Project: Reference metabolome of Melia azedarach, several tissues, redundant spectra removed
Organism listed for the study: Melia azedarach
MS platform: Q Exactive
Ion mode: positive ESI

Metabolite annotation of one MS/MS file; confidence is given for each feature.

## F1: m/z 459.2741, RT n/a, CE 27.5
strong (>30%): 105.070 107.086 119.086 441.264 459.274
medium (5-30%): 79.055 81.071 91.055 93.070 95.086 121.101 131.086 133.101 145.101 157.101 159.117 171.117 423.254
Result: The ion is C27H39O6+. Confidence 0.99.
Peak assignments: 79.055 C6H7+ | 81.071 C6H9+ | 91.055 C7H7+ | 93.070 C7H9+ | 95.086 C7H11+ | 105.070 C8H9+ | 107.086 C8H11+ | 119.086 C9H11+ | 121.101 C9H13+ | 131.086 C10H11+ | 133.101 C10H13+ | 145.101 C11H13+ | 157.101 C12H13+ | 159.117 C12H15+ | 171.117 C13H15+ | 423.254 C27H35O4+ | 441.264 C27H37O5+ | 459.274 C27H39O6+ (precursor)

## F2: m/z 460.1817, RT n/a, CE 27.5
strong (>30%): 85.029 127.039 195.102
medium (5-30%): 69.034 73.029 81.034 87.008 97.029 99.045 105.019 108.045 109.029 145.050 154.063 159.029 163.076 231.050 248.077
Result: Likely formula C20H26O11 ([M+NH4]+, ion C20H30NO11+). Confidence 1.00.
Peak assignments: 69.034 C4H5O+ | 73.029 C3H5O2+ | 81.034 C5H5O+ | 85.029 C4H5O2+ | 87.008 C3H3O3+ | 97.029 C5H5O2+ | 99.045 C5H7O2+ | 105.019 C3H5O4+ | 109.029 C6H5O2+ | 127.039 C6H7O3+ | 145.050 C6H9O4+ | 154.063 C8H10O3+• | 159.029 C6H7O5+ | 163.076 C10H11O2+ | 195.102 C11H15O3+ | 231.050 C9H11O7+ | 248.077 C9H14NO7+
Chance of each structure for C20H26O11 [M+NH4]+: C=CCc1cc(OC)c(OC2OC(COC(=O)CC(=O)O)C(O)C(O)C2O)c(OC)c1 (in silico), p=0.11 | none of these, p=0.89

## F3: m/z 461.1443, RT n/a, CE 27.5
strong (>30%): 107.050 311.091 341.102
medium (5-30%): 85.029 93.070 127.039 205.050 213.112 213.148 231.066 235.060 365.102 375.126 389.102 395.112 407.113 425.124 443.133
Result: Likely formula C23H24O10 ([M+H]+, ion C23H25O10+). Confidence 0.96.
Peak assignments: 85.029 C4H5O2+ | 93.070 C7H9+ | 107.050 C7H7O+ | 127.039 C6H7O3+ | 205.050 C11H9O4+ | 213.112 C11H17O4+ | 231.066 C13H11O4+ | 235.060 C12H11O5+ | 311.091 C18H15O5+ | 341.102 C19H17O6+ | 365.102 C21H17O6+ | 389.102 C23H17O6+ | 395.112 C22H19O7+ | 407.113 C23H19O7+ | 425.124 C23H21O8+

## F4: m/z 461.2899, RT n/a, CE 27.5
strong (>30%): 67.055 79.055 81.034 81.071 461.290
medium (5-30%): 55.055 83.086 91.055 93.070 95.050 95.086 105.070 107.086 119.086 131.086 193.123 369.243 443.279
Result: The ion is C27H41O6+. Confidence 0.97.
Peak assignments: 55.055 C4H7+ | 67.055 C5H7+ | 79.055 C6H7+ | 81.034 C5H5O+ | 81.071 C6H9+ | 83.086 C6H11+ | 91.055 C7H7+ | 93.070 C7H9+ | 95.050 C6H7O+ | 95.086 C7H11+ | 105.070 C8H9+ | 107.086 C8H11+ | 119.086 C9H11+ | 131.086 C10H11+ | 193.123 C12H17O2+ | 369.243 C24H33O3+ | 443.279 C27H39O5+ | 461.290 C27H41O6+ (precursor)

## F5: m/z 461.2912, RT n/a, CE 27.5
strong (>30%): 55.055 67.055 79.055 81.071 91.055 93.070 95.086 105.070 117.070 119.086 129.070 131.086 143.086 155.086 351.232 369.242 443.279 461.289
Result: The ion is C27H41O6+. Confidence 0.99.
Peak assignments: 55.055 C4H7+ | 67.055 C5H7+ | 79.055 C6H7+ | 81.071 C6H9+ | 91.055 C7H7+ | 93.070 C7H9+ | 95.086 C7H11+ | 105.070 C8H9+ | 117.070 C9H9+ | 119.086 C9H11+ | 129.070 C10H9+ | 131.086 C10H11+ | 143.086 C11H11+ | 155.086 C12H11+ | 351.232 C24H31O2+ | 369.242 C24H33O3+ | 443.279 C27H39O5+ | 461.289 C27H41O6+ (precursor)

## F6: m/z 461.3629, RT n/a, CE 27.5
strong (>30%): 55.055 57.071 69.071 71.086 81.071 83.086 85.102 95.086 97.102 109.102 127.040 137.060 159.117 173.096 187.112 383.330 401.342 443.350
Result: The ion is C29H49O4+. Confidence 0.92.
Peak assignments: 55.055 C4H7+ | 57.071 C4H9+ | 69.071 C5H9+ | 71.086 C5H11+ | 81.071 C6H9+ | 83.086 C6H11+ | 85.102 C6H13+ | 95.086 C7H11+ | 97.102 C7H13+ | 109.102 C8H13+ | 127.040 C6H7O3+ | 137.060 C8H9O2+ | 159.117 C12H15+ | 173.096 C12H13O+ | 187.112 C13H15O+ | 401.342 C27H45O2+

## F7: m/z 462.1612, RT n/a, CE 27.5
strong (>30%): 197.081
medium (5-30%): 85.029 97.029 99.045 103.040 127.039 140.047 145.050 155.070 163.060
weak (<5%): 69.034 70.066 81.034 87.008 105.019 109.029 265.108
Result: Likely formula C19H24O12 ([M+NH4]+, ion C19H28NO12+). Confidence 0.99.
Peak assignments: 85.029 C4H5O2+ | 97.029 C5H5O2+ | 99.045 C5H7O2+ | 103.040 C4H7O3+ | 127.039 C6H7O3+ | 145.050 C6H9O4+ | 155.070 C8H11O3+ | 163.060 C6H11O5+ | 197.081 C10H13O4+
Chance of each structure for C19H24O12 [M+NH4]+: COc1cc(C(C)=O)cc(OC)c1OC1OC(COC(=O)CC(=O)O)C(O)C(O)C1O (in silico), p=0.20 | none of these, p=0.80

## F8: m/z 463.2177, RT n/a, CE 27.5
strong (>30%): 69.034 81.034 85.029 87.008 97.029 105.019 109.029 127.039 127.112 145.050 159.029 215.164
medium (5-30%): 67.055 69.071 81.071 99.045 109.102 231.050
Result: Likely formula C21H34O11 ([M+H]+, ion C21H35O11+). Confidence 0.80.
Peak assignments: 67.055 C5H7+ | 69.034 C4H5O+ | 69.071 C5H9+ | 81.034 C5H5O+ | 81.071 C6H9+ | 85.029 C4H5O2+ | 87.008 C3H3O3+ | 97.029 C5H5O2+ | 99.045 C5H7O2+ | 105.019 C3H5O4+ | 109.029 C6H5O2+ | 109.102 C8H13+ | 127.039 C6H7O3+ | 127.112 C8H15O+ | 145.050 C6H9O4+ | 159.029 C6H7O5+ | 215.164 C12H23O3+ | 231.050 C9H11O7+

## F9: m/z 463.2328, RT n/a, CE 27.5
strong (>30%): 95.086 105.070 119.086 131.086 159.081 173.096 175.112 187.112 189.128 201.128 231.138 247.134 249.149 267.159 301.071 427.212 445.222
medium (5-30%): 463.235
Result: The ion is C25H35O8+. Confidence 0.98.
Peak assignments: 95.086 C7H11+ | 105.070 C8H9+ | 119.086 C9H11+ | 131.086 C10H11+ | 159.081 C11H11O+ | 173.096 C12H13O+ | 175.112 C12H15O+ | 187.112 C13H15O+ | 189.128 C13H17O+ | 201.128 C14H17O+ | 231.138 C15H19O2+ | 247.134 C15H19O3+ | 249.149 C15H21O3+ | 267.159 C15H23O4+ | 427.212 C25H31O6+ | 445.222 C25H33O7+ | 463.235 C25H35O8+ (precursor)

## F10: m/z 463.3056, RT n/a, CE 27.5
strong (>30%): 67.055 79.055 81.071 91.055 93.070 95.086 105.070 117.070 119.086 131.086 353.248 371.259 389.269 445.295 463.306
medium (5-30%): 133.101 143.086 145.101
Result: The ion is C27H43O6+. Confidence 0.93.
Peak assignments: 67.055 C5H7+ | 79.055 C6H7+ | 81.071 C6H9+ | 91.055 C7H7+ | 93.070 C7H9+ | 95.086 C7H11+ | 105.070 C8H9+ | 117.070 C9H9+ | 119.086 C9H11+ | 131.086 C10H11+ | 133.101 C10H13+ | 143.086 C11H11+ | 145.101 C11H13+ | 353.248 C24H33O2+ | 371.259 C24H35O3+ | 389.269 C24H37O4+ | 445.295 C27H41O5+ | 463.306 C27H43O6+ (precursor)

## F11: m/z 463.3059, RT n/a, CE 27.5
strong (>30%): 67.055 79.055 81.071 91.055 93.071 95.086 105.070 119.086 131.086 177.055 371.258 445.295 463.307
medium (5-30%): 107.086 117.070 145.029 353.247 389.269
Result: The ion is C27H43O6+. Confidence 0.93.
Peak assignments: 67.055 C5H7+ | 79.055 C6H7+ | 81.071 C6H9+ | 91.055 C7H7+ | 93.071 C7H9+ | 95.086 C7H11+ | 105.070 C8H9+ | 107.086 C8H11+ | 117.070 C9H9+ | 119.086 C9H11+ | 131.086 C10H11+ | 145.029 C9H5O2+ | 177.055 C10H9O3+ | 353.247 C24H33O2+ | 371.258 C24H35O3+ | 389.269 C24H37O4+ | 445.295 C27H41O5+ | 463.307 C27H43O6+ (precursor)

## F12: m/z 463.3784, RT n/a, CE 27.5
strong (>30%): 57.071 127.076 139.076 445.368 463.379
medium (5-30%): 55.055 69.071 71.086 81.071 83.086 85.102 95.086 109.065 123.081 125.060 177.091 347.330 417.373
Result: The ion is C29H51O4+. Confidence 0.98.
Peak assignments: 55.055 C4H7+ | 57.071 C4H9+ | 69.071 C5H9+ | 71.086 C5H11+ | 81.071 C6H9+ | 83.086 C6H11+ | 85.102 C6H13+ | 95.086 C7H11+ | 109.065 C7H9O+ | 123.081 C8H11O+ | 125.060 C7H9O2+ | 127.076 C7H11O2+ | 139.076 C8H11O2+ | 177.091 C11H13O2+ | 417.373 C28H49O2+ | 445.368 C29H49O3+ | 463.379 C29H51O4+ (precursor)

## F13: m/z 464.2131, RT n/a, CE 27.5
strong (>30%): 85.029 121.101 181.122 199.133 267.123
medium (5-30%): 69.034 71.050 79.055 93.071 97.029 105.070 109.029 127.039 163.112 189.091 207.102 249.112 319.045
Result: The ion is C20H34NO11+. Confidence 0.98.
Peak assignments: 69.034 C4H5O+ | 71.050 C4H7O+ | 79.055 C6H7+ | 85.029 C4H5O2+ | 93.071 C7H9+ | 97.029 C5H5O2+ | 105.070 C8H9+ | 109.029 C6H5O2+ | 121.101 C9H13+ | 127.039 C6H7O3+ | 163.112 C11H15O+ | 181.122 C11H17O2+ | 189.091 C12H13O2+ | 199.133 C11H19O3+ | 207.102 C12H15O3+ | 249.112 C14H17O4+ | 267.123 C14H19O5+

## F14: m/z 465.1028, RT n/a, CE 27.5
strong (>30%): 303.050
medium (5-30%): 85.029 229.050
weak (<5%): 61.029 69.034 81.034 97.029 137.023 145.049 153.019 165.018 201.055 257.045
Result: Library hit: Hyperoside; C21H20O12; [M+H]+; O=c1c(OC2OC(CO)C(O)C(O)C2O)c(-c2ccc(O)c(O)c2)oc2cc(O)cc(O)c12. Could also be Isoquercitroside (O=c1c(OC2OC(C(O)CO)C(O)C2O)c(-c2ccc(O)c(O)c2)oc2cc(O)cc(O)c12).
Peak assignments: 61.029 C2H5O2+ | 69.034 C4H5O+ | 81.034 C5H5O+ | 85.029 C4H5O2+ | 97.029 C5H5O2+ | 137.023 C7H5O3+ | 145.049 C6H9O4+ | 153.019 C7H5O4+ | 165.018 C8H5O4+ | 201.055 C12H9O3+ | 229.050 C13H9O4+ | 257.045 C14H9O5+ | 303.050 C15H11O7+

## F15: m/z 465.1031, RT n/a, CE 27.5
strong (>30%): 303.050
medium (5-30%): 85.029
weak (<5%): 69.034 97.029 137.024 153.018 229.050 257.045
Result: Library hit: Hyperoside; C21H20O12; [M+H]+; O=c1c(OC2OC(CO)C(O)C(O)C2O)c(-c2ccc(O)c(O)c2)oc2cc(O)cc(O)c12. The isomer Isoquercitroside (O=c1c(OC2OC(C(O)CO)C(O)C2O)c(-c2ccc(O)c(O)c2)oc2cc(O)cc(O)c12) fits about as well.
Peak assignments: 69.034 C4H5O+ | 85.029 C4H5O2+ | 97.029 C5H5O2+ | 137.024 C7H5O3+ | 153.018 C7H5O4+ | 229.050 C13H9O4+ | 257.045 C14H9O5+ | 303.050 C15H11O7+

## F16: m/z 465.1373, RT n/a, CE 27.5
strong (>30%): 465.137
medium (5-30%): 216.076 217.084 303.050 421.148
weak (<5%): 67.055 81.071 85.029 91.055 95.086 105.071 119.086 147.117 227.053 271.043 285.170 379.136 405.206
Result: Likely formula C20H26O11 ([M+Na]+, ion C20H26NaO11+). Confidence 0.98.
Peak assignments: 67.055 C5H7+ | 81.071 C6H9+ | 85.029 C4H5O2+ | 91.055 C7H7+ | 95.086 C7H11+ | 105.071 C8H9+ | 119.086 C9H11+ | 147.117 C11H15+ | 216.076 C11H13NaO3+• | 217.084 C11H14NaO3+ | 227.053 C8H12NaO6+ | 271.043 C9H12NaO8+ | 379.136 C17H24NaO8+ | 421.148 C19H26NaO9+ | 465.137 C20H26NaO11+ (precursor)

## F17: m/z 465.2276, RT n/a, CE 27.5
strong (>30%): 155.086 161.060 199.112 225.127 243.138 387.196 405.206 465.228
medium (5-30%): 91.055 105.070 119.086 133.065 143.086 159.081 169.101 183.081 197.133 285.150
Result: Tentative composition C28H33O6+. Confidence 0.84.
Peak assignments: 91.055 C7H7+ | 105.070 C8H9+ | 119.086 C9H11+ | 133.065 C9H9O+ | 143.086 C11H11+ | 155.086 C12H11+ | 159.081 C11H11O+ | 161.060 C10H9O2+ | 169.101 C13H13+ | 183.081 C13H11O+ | 197.133 C15H17+ | 199.112 C14H15O+ | 225.127 C16H17O+ | 243.138 C16H19O2+ | 285.150 C18H21O3+ | 387.196 C26H27O3+ | 405.206 C26H29O4+ | 465.228 C28H33O6+ (precursor)

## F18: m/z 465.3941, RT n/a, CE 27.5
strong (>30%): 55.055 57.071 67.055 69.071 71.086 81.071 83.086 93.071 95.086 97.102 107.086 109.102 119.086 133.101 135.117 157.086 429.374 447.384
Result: Tentative composition C29H53O4+. Confidence 0.78.
Peak assignments: 55.055 C4H7+ | 57.071 C4H9+ | 67.055 C5H7+ | 69.071 C5H9+ | 71.086 C5H11+ | 81.071 C6H9+ | 83.086 C6H11+ | 93.071 C7H9+ | 95.086 C7H11+ | 97.102 C7H13+ | 107.086 C8H11+ | 109.102 C8H13+ | 119.086 C9H11+ | 133.101 C10H13+ | 135.117 C10H15+ | 157.086 C8H13O3+ | 429.374 C29H49O2+ | 447.384 C29H51O3+

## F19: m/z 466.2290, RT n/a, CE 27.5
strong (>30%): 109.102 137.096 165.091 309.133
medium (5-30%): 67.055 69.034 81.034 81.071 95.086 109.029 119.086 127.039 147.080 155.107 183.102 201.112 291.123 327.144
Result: Likely formula C20H32O11 ([M+NH4]+, ion C20H36NO11+). Confidence 0.98.
Peak assignments: 67.055 C5H7+ | 69.034 C4H5O+ | 81.034 C5H5O+ | 81.071 C6H9+ | 95.086 C7H11+ | 109.029 C6H5O2+ | 109.102 C8H13+ | 119.086 C9H11+ | 127.039 C6H7O3+ | 137.096 C9H13O+ | 147.080 C10H11O+ | 155.107 C9H15O2+ | 165.091 C10H13O2+ | 183.102 C10H15O3+ | 201.112 C10H17O4+

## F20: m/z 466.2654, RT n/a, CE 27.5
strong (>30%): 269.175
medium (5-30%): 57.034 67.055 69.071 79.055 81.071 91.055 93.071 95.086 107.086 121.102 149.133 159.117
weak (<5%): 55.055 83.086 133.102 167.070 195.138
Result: Likely formula C21H36O10 ([M+NH4]+, ion C21H40NO10+). Confidence 0.98.
Peak assignments: 55.055 C4H7+ | 57.034 C3H5O+ | 67.055 C5H7+ | 69.071 C5H9+ | 79.055 C6H7+ | 81.071 C6H9+ | 83.086 C6H11+ | 91.055 C7H7+ | 93.071 C7H9+ | 95.086 C7H11+ | 107.086 C8H11+ | 121.102 C9H13+ | 133.102 C10H13+ | 149.133 C11H17+ | 159.117 C12H15+ | 167.070 C9H11O3+ | 195.138 C12H19O2+ | 269.175 C15H25O4+

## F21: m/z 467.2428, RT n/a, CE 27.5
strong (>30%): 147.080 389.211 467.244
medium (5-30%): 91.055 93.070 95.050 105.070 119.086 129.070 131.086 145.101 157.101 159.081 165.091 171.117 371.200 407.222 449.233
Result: The ion is C28H35O6+. Confidence 1.00.
Peak assignments: 91.055 C7H7+ | 93.070 C7H9+ | 95.050 C6H7O+ | 105.070 C8H9+ | 119.086 C9H11+ | 129.070 C10H9+ | 131.086 C10H11+ | 145.101 C11H13+ | 147.080 C10H11O+ | 157.101 C12H13+ | 159.081 C11H11O+ | 165.091 C10H13O2+ | 171.117 C13H15+ | 371.200 C26H27O2+ | 389.211 C26H29O3+ | 407.222 C26H31O4+ | 449.233 C28H33O5+ | 467.244 C28H35O6+ (precursor)

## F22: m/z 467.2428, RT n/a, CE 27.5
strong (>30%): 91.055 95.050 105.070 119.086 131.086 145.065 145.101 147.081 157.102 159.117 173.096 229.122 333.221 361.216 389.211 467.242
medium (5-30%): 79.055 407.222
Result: The ion is C28H35O6+. Confidence 1.00.
Peak assignments: 79.055 C6H7+ | 91.055 C7H7+ | 95.050 C6H7O+ | 105.070 C8H9+ | 119.086 C9H11+ | 131.086 C10H11+ | 145.065 C10H9O+ | 145.101 C11H13+ | 147.081 C10H11O+ | 157.102 C12H13+ | 159.117 C12H15+ | 173.096 C12H13O+ | 229.122 C15H17O2+ | 361.216 C25H29O2+ | 389.211 C26H29O3+ | 407.222 C26H31O4+ | 467.242 C28H35O6+ (precursor)

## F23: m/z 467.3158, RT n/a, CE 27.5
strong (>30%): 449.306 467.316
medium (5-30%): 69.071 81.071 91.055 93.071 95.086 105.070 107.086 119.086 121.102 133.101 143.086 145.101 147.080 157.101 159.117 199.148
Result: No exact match. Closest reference: enoxolone, CC1(C(=O)O)CCC2(C)CCC3(C)C(=CC(=O)C4C5(C)CCC(O)C(C)(C)C5CCC43C)C2C1 ([M+H-H2O]+ 453.3363), shifted by +13.9793 (+O -H2). Ion formula C30H43O4+. The scaffold is a hypothesis.
Peak assignments: 69.071 C5H9+ | 81.071 C6H9+ | 91.055 C7H7+ | 93.071 C7H9+ | 95.086 C7H11+ | 105.070 C8H9+ | 107.086 C8H11+ | 119.086 C9H11+ | 121.102 C9H13+ | 133.101 C10H13+ | 143.086 C11H11+ | 145.101 C11H13+ | 147.080 C10H11O+ | 157.101 C12H13+ | 159.117 C12H15+ | 199.148 C15H19+ | 449.306 C30H41O3+ | 467.316 C30H43O4+ (precursor)

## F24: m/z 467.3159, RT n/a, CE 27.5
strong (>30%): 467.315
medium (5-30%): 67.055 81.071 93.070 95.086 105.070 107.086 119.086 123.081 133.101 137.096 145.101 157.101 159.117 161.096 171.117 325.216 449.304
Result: The ion is C30H43O4+. Confidence 1.00.
Peak assignments: 67.055 C5H7+ | 81.071 C6H9+ | 93.070 C7H9+ | 95.086 C7H11+ | 105.070 C8H9+ | 107.086 C8H11+ | 119.086 C9H11+ | 123.081 C8H11O+ | 133.101 C10H13+ | 137.096 C9H13O+ | 145.101 C11H13+ | 157.101 C12H13+ | 159.117 C12H15+ | 161.096 C11H13O+ | 171.117 C13H15+ | 325.216 C22H29O2+ | 467.315 C30H43O4+ (precursor)

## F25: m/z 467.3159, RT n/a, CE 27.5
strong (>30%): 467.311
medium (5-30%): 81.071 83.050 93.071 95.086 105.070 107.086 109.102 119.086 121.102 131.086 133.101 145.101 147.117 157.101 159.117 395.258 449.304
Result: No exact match. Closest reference: enoxolone, CC1(C(=O)O)CCC2(C)CCC3(C)C(=CC(=O)C4C5(C)CCC(O)C(C)(C)C5CCC43C)C2C1 ([M+H-H2O]+ 453.3363), shifted by +13.9793 (+O -H2). That gives C30H43O4+. Suggests CH2 oxidized to a carbonyl. The link is tentative.
Peak assignments: 81.071 C6H9+ | 83.050 C5H7O+ | 93.071 C7H9+ | 95.086 C7H11+ | 105.070 C8H9+ | 107.086 C8H11+ | 109.102 C8H13+ | 119.086 C9H11+ | 121.102 C9H13+ | 131.086 C10H11+ | 133.101 C10H13+ | 145.101 C11H13+ | 147.117 C11H15+ | 157.101 C12H13+ | 159.117 C12H15+ | 467.311 C30H43O4+ (precursor)

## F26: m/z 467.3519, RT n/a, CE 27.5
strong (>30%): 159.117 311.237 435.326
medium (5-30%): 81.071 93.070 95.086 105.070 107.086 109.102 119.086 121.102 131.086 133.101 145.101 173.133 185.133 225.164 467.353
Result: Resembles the [M+H-H2O]+ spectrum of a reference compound (CC(=CCCC(CO)C1CCC2(C)C3=C(CCC12C)C1(C)CCC(=O)C(C)(C)C1CC3)C(=O)O, m/z 453.3363); the precursor differs by +CH2. Ion formula C31H47O3+. Reads as one more CH2 (methylated form or homolog). The scaffold is a hypothesis.
Peak assignments: 81.071 C6H9+ | 93.070 C7H9+ | 95.086 C7H11+ | 105.070 C8H9+ | 107.086 C8H11+ | 109.102 C8H13+ | 119.086 C9H11+ | 121.102 C9H13+ | 131.086 C10H11+ | 133.101 C10H13+ | 145.101 C11H13+ | 159.117 C12H15+ | 173.133 C13H17+ | 185.133 C14H17+ | 225.164 C17H21+ | 311.237 C22H31O+ | 435.326 C30H43O2+ | 467.353 C31H47O3+ (precursor)

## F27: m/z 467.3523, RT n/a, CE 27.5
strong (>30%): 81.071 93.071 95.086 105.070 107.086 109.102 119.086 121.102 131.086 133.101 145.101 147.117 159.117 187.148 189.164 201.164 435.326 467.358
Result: The ion is C31H47O3+. Confidence 0.99.
Peak assignments: 81.071 C6H9+ | 93.071 C7H9+ | 95.086 C7H11+ | 105.070 C8H9+ | 107.086 C8H11+ | 109.102 C8H13+ | 119.086 C9H11+ | 121.102 C9H13+ | 131.086 C10H11+ | 133.101 C10H13+ | 145.101 C11H13+ | 147.117 C11H15+ | 159.117 C12H15+ | 187.148 C14H19+ | 189.164 C14H21+ | 201.164 C15H21+ | 435.326 C30H43O2+ | 467.358 C31H47O3+ (precursor)

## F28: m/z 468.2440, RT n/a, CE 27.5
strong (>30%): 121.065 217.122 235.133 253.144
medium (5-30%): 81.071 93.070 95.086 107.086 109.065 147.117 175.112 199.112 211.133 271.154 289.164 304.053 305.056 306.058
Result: Likely formula C20H34O11 ([M+NH4]+, ion C20H38NO11+). Confidence 0.97.
Peak assignments: 81.071 C6H9+ | 93.070 C7H9+ | 95.086 C7H11+ | 107.086 C8H11+ | 109.065 C7H9O+ | 121.065 C8H9O+ | 147.117 C11H15+ | 175.112 C12H15O+ | 199.112 C14H15O+ | 211.133 C12H19O3+ | 217.122 C14H17O2+ | 235.133 C14H19O3+ | 253.144 C14H21O4+ | 271.154 C14H23O5+

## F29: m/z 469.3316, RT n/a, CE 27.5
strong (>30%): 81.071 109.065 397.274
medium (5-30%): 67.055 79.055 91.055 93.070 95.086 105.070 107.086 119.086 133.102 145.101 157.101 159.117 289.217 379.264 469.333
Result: The ion is C30H45O4+. Confidence 1.00.
Peak assignments: 67.055 C5H7+ | 79.055 C6H7+ | 81.071 C6H9+ | 91.055 C7H7+ | 93.070 C7H9+ | 95.086 C7H11+ | 105.070 C8H9+ | 107.086 C8H11+ | 109.065 C7H9O+ | 119.086 C9H11+ | 133.102 C10H13+ | 145.101 C11H13+ | 157.101 C12H13+ | 159.117 C12H15+ | 289.217 C19H29O2+ | 379.264 C26H35O2+ | 397.274 C26H37O3+ | 469.333 C30H45O4+ (precursor)
